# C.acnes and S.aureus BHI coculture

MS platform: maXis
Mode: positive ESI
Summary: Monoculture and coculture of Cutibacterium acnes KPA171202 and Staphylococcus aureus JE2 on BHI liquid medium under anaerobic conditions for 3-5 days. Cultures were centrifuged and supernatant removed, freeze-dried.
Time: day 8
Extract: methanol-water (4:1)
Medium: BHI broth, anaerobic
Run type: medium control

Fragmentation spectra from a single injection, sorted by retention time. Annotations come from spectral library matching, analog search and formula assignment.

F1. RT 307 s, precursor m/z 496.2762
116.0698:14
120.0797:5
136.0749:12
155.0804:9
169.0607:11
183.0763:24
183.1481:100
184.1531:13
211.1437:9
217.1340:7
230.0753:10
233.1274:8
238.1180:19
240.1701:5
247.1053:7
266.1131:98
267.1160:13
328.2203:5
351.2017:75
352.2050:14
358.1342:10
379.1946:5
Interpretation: Likely formula C23H37N5O7 ([M+H]+, ion C23H38N5O7+). Class: Polypeptides. Confidence 0.98.
Assigned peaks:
m/z 116.0698 C5H10NO2+
m/z 120.0797 C8H10N+
m/z 136.0749 C8H10NO+
m/z 155.0804 C7H11N2O2+
m/z 169.0607 C7H9N2O3+
m/z 183.0763 C8H11N2O3+
m/z 183.1481 C10H19N2O+
m/z 211.1437 C11H19N2O2+
m/z 230.0753 C8H12N3O5+
m/z 233.1274 C13H17N2O2+
m/z 238.1180 C11H16N3O3+
m/z 240.1701 C12H22N3O2+
m/z 266.1131 C12H16N3O4+
m/z 328.2203 C16H30N3O4+ (loss of C7H8N2O3)
m/z 351.2017 C17H27N4O4+ (loss of C6H11NO3)
m/z 358.1342 C13H20N5O7+ (loss of C10H18)
m/z 379.1946 C18H27N4O5+ (loss of C5H11NO2)
Structure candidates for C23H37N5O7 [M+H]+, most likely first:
CCC(C)C(NC(=O)C1CCCN1C(=O)CNC(=O)C1CCC(=O)N1)C(=O)NC(C(=O)O)C(C)C (in silico), p=0.08
CC(C)CC(NC(=O)C1CCCN1C(=O)CNC(=O)C1CCC(=O)N1)C(=O)NC(C(=O)O)C(C)C (in silico), p=0.05
something else, p=0.87

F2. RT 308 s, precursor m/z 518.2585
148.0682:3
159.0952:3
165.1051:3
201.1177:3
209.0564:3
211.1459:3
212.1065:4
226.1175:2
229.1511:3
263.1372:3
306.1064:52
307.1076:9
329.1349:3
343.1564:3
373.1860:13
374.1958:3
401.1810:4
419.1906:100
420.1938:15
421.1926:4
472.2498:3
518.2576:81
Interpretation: Likely formula C23H37N5O7 ([M+Na]+, ion C23H37N5NaO7+). Class: Polypeptides. Confidence 0.93.
Assigned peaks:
m/z 212.1065 C14H14NO+
m/z 306.1064 C14H16N3O5+
m/z 419.1906 C20H27N4O6+ (loss of C3H10NNaO)
m/z 518.2576 C23H37N5NaO7+ (precursor)
Structure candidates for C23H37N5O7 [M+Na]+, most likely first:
CCC(C)C(NC(=O)C1CCCN1C(=O)CNC(=O)C1CCC(=O)N1)C(=O)NC(C(=O)O)C(C)C (in silico), p=0.15
CC(C)CC(NC(=O)C1CCCN1C(=O)CNC(=O)C1CCC(=O)N1)C(=O)NC(C(=O)O)C(C)C (in silico), p=0.07
something else, p=0.78

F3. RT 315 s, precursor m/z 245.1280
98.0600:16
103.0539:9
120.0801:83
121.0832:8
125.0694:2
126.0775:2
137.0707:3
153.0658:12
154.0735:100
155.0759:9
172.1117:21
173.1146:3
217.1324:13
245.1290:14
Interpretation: The ion is C14H17N2O2+. Class: Carboxylic acids and derivatives. Confidence 1.00.
Assigned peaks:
m/z 98.0600 C5H8NO+ (loss of C9H9NO)
m/z 103.0539 C8H7+ (loss of C6H10N2O2)
m/z 120.0801 C8H10N+ (loss of C6H7NO2)
m/z 153.0658 C7H9N2O2+ (loss of C7H8)
m/z 154.0735 C7H10N2O2+•
m/z 172.1117 C12H14N+ (loss of C2H3NO2)
m/z 217.1324 C13H17N2O+ (loss of CO)
m/z 245.1290 C14H17N2O2+ (precursor)

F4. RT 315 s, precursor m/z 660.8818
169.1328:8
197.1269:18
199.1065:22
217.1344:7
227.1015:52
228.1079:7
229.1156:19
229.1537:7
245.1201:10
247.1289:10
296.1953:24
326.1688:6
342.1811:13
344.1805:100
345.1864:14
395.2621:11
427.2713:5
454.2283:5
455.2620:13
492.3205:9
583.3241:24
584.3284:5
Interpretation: Unassigned.

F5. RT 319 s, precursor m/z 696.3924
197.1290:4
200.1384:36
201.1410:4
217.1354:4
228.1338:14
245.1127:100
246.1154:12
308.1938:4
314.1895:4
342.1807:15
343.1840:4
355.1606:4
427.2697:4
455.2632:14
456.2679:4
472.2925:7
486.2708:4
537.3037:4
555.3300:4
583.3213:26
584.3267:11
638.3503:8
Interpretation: Unknown.

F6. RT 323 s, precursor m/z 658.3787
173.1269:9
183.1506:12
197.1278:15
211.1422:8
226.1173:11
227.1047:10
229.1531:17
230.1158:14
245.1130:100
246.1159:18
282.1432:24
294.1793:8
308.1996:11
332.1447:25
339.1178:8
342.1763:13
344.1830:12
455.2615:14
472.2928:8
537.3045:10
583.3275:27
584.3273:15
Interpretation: No confident match or formula.

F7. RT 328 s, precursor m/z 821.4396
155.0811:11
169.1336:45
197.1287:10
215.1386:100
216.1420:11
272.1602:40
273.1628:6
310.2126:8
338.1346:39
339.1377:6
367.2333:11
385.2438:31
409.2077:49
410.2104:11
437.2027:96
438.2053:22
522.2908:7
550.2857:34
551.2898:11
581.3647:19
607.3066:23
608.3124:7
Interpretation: Likely formula C38H60N8O12 ([M+H]+, ion C38H61N8O12+). Class: Polypeptides. Confidence 0.93.
Assigned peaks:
m/z 155.0811 C7H11N2O2+
m/z 169.1336 C9H17N2O+
m/z 215.1386 C10H19N2O3+
Structure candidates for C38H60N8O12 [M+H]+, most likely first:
CC(C)CC(NC(=O)C(NC(=O)C1CCCN1C(=O)C(CCC(=O)O)NC(=O)C1CCC(=O)N1)C(C)C)C(=O)NCC(=O)N1CCCC1C(=O)NC(C(=O)O)C(C)C (in silico), p=0.20
something else, p=0.80

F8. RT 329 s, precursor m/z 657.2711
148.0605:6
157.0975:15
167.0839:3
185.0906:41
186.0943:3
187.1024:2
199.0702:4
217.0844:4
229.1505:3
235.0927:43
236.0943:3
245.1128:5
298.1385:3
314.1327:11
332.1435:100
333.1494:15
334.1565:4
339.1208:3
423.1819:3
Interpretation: The ion is C27H41N6O13+. Class: Peptidomimetics. Confidence 0.96.
Assigned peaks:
m/z 185.0906 C8H13N2O3+
m/z 217.0844 C13H13O3+
m/z 235.0927 C9H11N6O2+
m/z 314.1327 C13H20N3O6+
m/z 332.1435 C13H22N3O7+

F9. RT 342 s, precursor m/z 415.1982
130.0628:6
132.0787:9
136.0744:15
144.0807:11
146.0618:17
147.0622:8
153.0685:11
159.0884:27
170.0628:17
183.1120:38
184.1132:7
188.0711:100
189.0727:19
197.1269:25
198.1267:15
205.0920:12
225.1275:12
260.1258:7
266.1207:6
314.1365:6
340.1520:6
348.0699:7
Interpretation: Unassigned.

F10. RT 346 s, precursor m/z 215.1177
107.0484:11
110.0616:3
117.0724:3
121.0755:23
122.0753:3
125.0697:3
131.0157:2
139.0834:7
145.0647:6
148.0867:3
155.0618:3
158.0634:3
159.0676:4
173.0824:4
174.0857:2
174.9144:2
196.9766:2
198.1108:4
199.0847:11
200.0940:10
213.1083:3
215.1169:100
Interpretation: Likely formula C13H14N2O ([M+H]+, ion C13H15N2O+). Confidence 0.92.
Assigned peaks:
m/z 107.0484 C7H7O+ (loss of C6H8N2)
m/z 121.0755 C7H9N2+ (loss of C6H6O)
m/z 125.0697 C6H9N2O+ (loss of C7H6)
m/z 145.0647 C10H9O+ (loss of C3H6N2)
m/z 148.0867 C10H12O+•
m/z 159.0676 C10H9NO+•
m/z 173.0824 C11H11NO+•
m/z 199.0847 C12H11N2O+ (loss of CH4)
m/z 200.0940 C12H12N2O+•
m/z 215.1169 C13H15N2O+ (precursor)

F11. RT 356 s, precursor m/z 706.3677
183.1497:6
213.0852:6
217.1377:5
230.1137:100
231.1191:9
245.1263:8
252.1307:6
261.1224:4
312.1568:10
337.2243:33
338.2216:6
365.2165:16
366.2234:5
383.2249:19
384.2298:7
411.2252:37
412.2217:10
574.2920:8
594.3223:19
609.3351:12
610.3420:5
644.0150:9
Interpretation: Not annotated.

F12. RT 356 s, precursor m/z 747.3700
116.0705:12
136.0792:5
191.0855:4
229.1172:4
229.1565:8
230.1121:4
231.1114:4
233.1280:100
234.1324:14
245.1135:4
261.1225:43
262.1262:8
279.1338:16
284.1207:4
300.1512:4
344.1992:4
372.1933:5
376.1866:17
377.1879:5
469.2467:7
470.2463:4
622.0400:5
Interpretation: Likely formula C39H50N6O9 ([M+H]+, ion C39H51N6O9+). Class: Polypeptides. Confidence 0.92.
Assigned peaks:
m/z 116.0705 C5H10NO2+
m/z 231.1114 C13H15N2O2+
m/z 233.1280 C13H17N2O2+
m/z 261.1225 C14H17N2O3+
m/z 372.1933 C25H26NO2+
m/z 469.2467 C30H33N2O3+
m/z 470.2463 C22H36N3O8+

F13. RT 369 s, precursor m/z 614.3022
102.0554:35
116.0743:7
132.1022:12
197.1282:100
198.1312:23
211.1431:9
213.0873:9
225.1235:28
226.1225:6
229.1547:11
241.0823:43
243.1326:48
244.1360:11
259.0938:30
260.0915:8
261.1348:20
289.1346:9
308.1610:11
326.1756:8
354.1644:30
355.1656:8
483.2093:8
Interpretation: The ion is C27H44N5O11+. Confidence 0.91.
Assigned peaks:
m/z 102.0554 C4H8NO2+
m/z 132.1022 C6H14NO2+
m/z 197.1282 C10H17N2O2+
m/z 211.1431 C11H19N2O2+
m/z 226.1225 C15H16NO+
m/z 229.1547 C11H21N2O3+
m/z 243.1326 C11H19N2O4+
m/z 259.0938 C13H13N3O3+•
m/z 261.1348 C15H19NO3+•
m/z 289.1346 C7H21N4O8+
m/z 354.1644 C16H24N3O6+
m/z 483.2093 C26H31N2O7+ (loss of CH13N3O4)

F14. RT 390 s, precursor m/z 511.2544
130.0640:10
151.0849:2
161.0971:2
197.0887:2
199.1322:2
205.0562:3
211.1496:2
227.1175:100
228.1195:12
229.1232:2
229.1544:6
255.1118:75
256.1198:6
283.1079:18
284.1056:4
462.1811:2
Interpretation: Likely formula C27H34N4O6 ([M+H]+, ion C27H35N4O6+). Confidence 0.93.
Assigned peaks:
m/z 130.0640 C9H8N+
m/z 227.1175 C14H15N2O+
m/z 229.1544 C11H21N2O3+
m/z 255.1118 C15H15N2O2+

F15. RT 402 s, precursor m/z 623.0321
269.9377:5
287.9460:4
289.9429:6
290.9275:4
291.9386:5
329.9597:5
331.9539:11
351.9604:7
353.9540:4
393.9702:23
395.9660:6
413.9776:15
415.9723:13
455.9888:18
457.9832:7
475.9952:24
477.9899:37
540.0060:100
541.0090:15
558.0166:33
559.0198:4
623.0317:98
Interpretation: Unassigned.

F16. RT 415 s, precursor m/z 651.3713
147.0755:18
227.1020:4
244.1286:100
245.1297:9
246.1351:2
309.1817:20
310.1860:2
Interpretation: The ion is C31H51N6O9+. Confidence 0.95.
Assigned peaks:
m/z 147.0755 C5H11N2O3+
m/z 244.1286 C10H18N3O4+
m/z 309.1817 C17H21N6+

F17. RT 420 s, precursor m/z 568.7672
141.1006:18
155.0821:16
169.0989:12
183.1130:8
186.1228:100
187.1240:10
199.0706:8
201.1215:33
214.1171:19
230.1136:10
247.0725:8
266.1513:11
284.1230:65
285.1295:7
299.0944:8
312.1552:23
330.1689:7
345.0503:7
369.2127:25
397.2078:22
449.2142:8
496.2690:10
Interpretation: No annotation.

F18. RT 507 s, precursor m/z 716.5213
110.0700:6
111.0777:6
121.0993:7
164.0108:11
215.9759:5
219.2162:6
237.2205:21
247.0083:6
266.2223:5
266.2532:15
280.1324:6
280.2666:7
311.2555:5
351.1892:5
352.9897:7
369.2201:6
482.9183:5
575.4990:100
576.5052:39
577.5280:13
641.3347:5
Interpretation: Level 3: PE 34:2 | C39H74NO8P | [M+H]+.
Assigned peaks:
m/z 164.0108 C4H7NO4P+
m/z 237.2205 C16H29O+
m/z 280.1324 C18H18NO2+
m/z 311.2555 C19H35O3+
m/z 369.2201 C27H29O+
m/z 575.4990 C37H67O4+ (loss of C2H8NO4P)

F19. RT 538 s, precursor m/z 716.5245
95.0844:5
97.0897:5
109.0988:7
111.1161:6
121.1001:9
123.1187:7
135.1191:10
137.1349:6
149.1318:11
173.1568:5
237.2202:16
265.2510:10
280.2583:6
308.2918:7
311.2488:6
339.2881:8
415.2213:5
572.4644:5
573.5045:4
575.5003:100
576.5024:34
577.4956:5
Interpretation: Level 3: PE 34:2 | C39H74NO8P | [M+H]+.
Assigned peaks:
m/z 95.0844 C7H11+
m/z 111.1161 C8H15+
m/z 121.1001 C9H13+
m/z 149.1318 C11H17+
m/z 237.2202 C16H29O+
m/z 265.2510 C18H33O+
m/z 339.2881 C21H39O3+
m/z 415.2213 C21H36O6P+
m/z 572.4644 C36H62NO4+ (loss of C3H13O4P)
m/z 575.5003 C37H67O4+ (loss of C2H8NO4P)

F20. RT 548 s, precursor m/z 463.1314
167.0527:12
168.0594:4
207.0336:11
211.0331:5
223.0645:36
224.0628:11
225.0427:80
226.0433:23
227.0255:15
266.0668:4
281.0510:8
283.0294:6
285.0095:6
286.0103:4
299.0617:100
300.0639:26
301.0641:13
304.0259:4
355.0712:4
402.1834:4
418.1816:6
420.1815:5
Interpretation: The ion is C23H22F3N2O3S+. Confidence 0.92.
Assigned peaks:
m/z 223.0645 C11H13NO2S+•
m/z 355.0712 C16H14F3N2O2S+ (loss of C7H8O)

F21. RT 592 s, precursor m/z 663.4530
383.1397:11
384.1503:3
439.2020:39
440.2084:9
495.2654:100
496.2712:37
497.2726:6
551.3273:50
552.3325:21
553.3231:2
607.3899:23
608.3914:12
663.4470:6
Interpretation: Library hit: Tris(2,4-di-tert-butylphenyl)phosphate; C42H63O4P; [M+H]+; CC(C)(C)c1ccc(OP(=O)(Oc2ccc(C(C)(C)C)cc2C(C)(C)C)Oc2ccc(C(C)(C)C)cc2C(C)(C)C)c(C(C)(C)C)c1. Compound class: Organic acids and derivatives / Organic phosphoric acids and derivatives.
Assigned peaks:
m/z 383.1397 C22H24O4P+
m/z 439.2020 C26H32O4P+
m/z 495.2654 C30H40O4P+ (loss of C12H24)
m/z 551.3273 C34H48O4P+ (loss of C8H16)
m/z 607.3899 C38H56O4P+ (loss of C4H8)
m/z 663.4470 C42H64O4P+ (precursor)

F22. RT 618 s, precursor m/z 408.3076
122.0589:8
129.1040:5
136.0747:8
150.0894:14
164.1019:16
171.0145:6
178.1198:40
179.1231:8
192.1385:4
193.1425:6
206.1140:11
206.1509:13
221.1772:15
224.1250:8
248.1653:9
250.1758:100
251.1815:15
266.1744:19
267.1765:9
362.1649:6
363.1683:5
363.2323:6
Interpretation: Unassigned.

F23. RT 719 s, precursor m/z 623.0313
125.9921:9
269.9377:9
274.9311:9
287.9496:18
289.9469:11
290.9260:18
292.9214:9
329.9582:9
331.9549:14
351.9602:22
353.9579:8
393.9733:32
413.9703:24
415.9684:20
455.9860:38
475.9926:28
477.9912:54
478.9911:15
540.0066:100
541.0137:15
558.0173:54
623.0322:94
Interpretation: Not annotated.

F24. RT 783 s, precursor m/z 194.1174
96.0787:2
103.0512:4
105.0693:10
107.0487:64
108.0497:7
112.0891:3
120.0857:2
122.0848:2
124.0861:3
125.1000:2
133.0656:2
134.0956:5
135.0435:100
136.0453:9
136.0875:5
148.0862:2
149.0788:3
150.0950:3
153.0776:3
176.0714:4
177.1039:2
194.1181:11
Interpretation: The ion is C11H16NO2+. Confidence 1.00.
Assigned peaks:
m/z 105.0693 C8H9+ (loss of C3H7NO2)
m/z 107.0487 C7H7O+ (loss of C4H9NO)
m/z 134.0956 C9H12N+ (loss of C2H4O2)
m/z 135.0435 C8H7O2+ (loss of C3H9N)
m/z 194.1181 C11H16NO2+ (precursor)
Structure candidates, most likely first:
(4-carboxyphenyl)methyl-trimethylazanium, C[N+](C)(C)Cc1ccc(C(=O)O)cc1 as [M]+, p=0.14
2-phenyl-2-(trimethylazaniumyl)acetate, C[N+](C)(C)C(C(=O)[O-])c1ccccc1 as [M+H]+, p=0.03
C[N+](C)(C)CC(=O)c1ccc(O)cc1 as [M]+ (in silico), p=0.03
something else, p=0.80

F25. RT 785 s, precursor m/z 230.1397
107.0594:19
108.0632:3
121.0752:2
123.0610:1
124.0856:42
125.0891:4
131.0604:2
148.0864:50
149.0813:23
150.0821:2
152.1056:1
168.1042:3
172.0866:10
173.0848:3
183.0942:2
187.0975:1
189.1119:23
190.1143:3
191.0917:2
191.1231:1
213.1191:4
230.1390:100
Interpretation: The ion is C12H16N5+. Class: Diazines. Confidence 1.00.
Assigned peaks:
m/z 107.0594 C6H7N2+ (loss of C6H9N3)
m/z 121.0752 C7H9N2+ (loss of C5H7N3)
m/z 124.0856 C6H10N3+ (loss of C6H6N2)
m/z 148.0864 C8H10N3+ (loss of C4H6N2)
m/z 149.0813 C7H9N4+ (loss of C5H7N)
m/z 172.0866 C10H10N3+ (loss of C2H6N2)
m/z 189.1119 C10H13N4+ (loss of C2H3N)
m/z 230.1390 C12H16N5+ (precursor)

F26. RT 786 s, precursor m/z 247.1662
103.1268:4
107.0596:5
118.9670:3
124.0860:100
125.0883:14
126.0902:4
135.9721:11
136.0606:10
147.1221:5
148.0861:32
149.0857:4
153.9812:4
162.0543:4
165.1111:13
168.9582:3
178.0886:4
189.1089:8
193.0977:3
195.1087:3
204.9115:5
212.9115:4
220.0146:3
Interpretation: The ion is C12H19N6+. This ion alone may not settle the call. Confidence 0.97.
Assigned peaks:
m/z 107.0596 C6H7N2+ (loss of C6H12N4)
m/z 124.0860 C6H10N3+ (loss of C6H9N3)
m/z 136.0606 C5H6N5+ (loss of C7H13N)
m/z 148.0861 C8H10N3+ (loss of C4H9N3)
